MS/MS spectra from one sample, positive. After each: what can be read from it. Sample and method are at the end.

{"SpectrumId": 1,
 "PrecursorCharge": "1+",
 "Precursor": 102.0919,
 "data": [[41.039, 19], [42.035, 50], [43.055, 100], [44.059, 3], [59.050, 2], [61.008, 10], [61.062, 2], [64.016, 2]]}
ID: Ion formula C5H12NO+; adduct and structure open. Another ion of the same compound would help confirm this. Estimated probability 0.96. Retention 11.7 min.
Annotated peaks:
  m/z 41.039 C3H5+ (C2H7NO lost)
  m/z 43.055 C3H7+ (C2H5NO lost)

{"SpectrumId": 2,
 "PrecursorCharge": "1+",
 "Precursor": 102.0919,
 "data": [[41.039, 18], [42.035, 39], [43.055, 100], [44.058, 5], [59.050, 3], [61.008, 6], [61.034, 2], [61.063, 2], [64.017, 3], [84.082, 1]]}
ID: Ion formula C5H12NO+; adduct and structure open. Another ion of the same compound would help confirm this. Estimated probability 0.97. Retention 15.4 min.
Annotated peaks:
  m/z 41.039 C3H5+ (C2H7NO lost)
  m/z 43.055 C3H7+ (C2H5NO lost)

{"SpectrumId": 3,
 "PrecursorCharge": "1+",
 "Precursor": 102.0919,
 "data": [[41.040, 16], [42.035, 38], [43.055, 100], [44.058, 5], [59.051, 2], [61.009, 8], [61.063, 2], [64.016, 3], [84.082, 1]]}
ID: Ion formula C5H12NO+; adduct and structure open. Another ion of the same compound would help confirm this. Estimated probability 0.92. Retention 17.5 min.
Annotated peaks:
  m/z 41.040 C3H5+ (C2H7NO lost)
  m/z 43.055 C3H7+ (C2H5NO lost)

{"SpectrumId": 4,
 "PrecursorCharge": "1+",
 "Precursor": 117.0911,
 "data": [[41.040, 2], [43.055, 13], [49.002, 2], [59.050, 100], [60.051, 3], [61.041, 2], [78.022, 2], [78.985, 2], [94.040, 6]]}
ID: Ion formula C6H13O2+; adduct and structure open. Estimated probability 1.00. Retention 17.9 min.
Annotated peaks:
  m/z 43.055 C3H7+ (C3H6O2 lost)
  m/z 59.050 C3H7O+ (C3H6O lost)

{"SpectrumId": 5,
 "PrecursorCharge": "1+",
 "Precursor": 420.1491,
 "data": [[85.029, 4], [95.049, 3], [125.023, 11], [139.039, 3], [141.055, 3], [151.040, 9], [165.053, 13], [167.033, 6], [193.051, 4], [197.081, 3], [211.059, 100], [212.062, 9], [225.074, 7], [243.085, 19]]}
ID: Likely formula C17H22O11 ([M+NH4]+, ion C17H26NO11+). Estimated probability 0.97. Retention 20.6 min.
Chance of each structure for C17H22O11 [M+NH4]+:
  0.15 COC(=O)C1=COC(OC2OC(CO)C(O)C(=O)C2O)C2C(C)OC(=O)CC12 (in silico)
  0.85 not listed
Annotated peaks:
  m/z 85.029 C4H5O2+
  m/z 125.023 C6H5O3+
  m/z 165.053 C9H9O3+
  m/z 167.033 C8H7O4+
  m/z 211.059 C10H11O5+
  m/z 225.074 C11H13O5+
  m/z 243.085 C11H15O6+

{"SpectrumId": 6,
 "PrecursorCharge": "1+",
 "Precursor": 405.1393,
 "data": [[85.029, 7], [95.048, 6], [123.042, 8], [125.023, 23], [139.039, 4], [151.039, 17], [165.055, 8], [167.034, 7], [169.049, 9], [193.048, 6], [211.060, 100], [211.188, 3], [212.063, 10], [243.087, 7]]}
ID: Likely formula C17H24O11 ([M+H]+, ion C17H25O11+). Estimated probability 0.91. Retention 20.7 min.
Chance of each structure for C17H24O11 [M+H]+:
  0.06 Kingiside, COC(=O)C1=COC(OC2OC(CO)C(O)C(O)C2O)C2C(C)OC(=O)CC12
  0.05 hastatoside, COC(=O)C1=COC(OC2OC(CO)C(O)C(O)C2O)C2C(C)CC(=O)C12O
  0.04 COC(=O)C1=COC(OC2OC(CO)C(O)C(O)C2O)C(C2CO2)C1CC=O
  0.85 not listed
Annotated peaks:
  m/z 85.029 C4H5O2+
  m/z 95.048 C6H7O+
  m/z 125.023 C6H5O3+
  m/z 139.039 C7H7O3+
  m/z 151.039 C8H7O3+
  m/z 165.055 C9H9O3+
  m/z 167.034 C8H7O4+
  m/z 169.049 C8H9O4+
  m/z 193.048 C10H9O4+
  m/z 211.060 C10H11O5+
  m/z 243.087 C11H15O6+

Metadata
Organism: Fraxinus excelsior
Instrument: 6520 Q-TOF LC/MS (Agilent)
Study design: Untargeted leaf metabolomics of ash (Fraxinus excelsior) trees with low or high susceptibility to ash dieback caused by Hymenoscyphus fraxineus. Five tolerant and five susceptible genotypes were each sampled in triplicate to find discriminating features such as iridoid glycosides.
Sample: genotype: tree genotype D; extract: 80% methanol; health: low susceptibility to ash dieback (tolerant); material: leaf
Study: MetaboLights MTBLS372 - GNPS Metabolomic profiling of Fraxinus excelsior genotypes tolerant or susceptible to ash dieback disease reveals changes in iridoid glycosides
Keywords: Fraxinus excelsior
Accession: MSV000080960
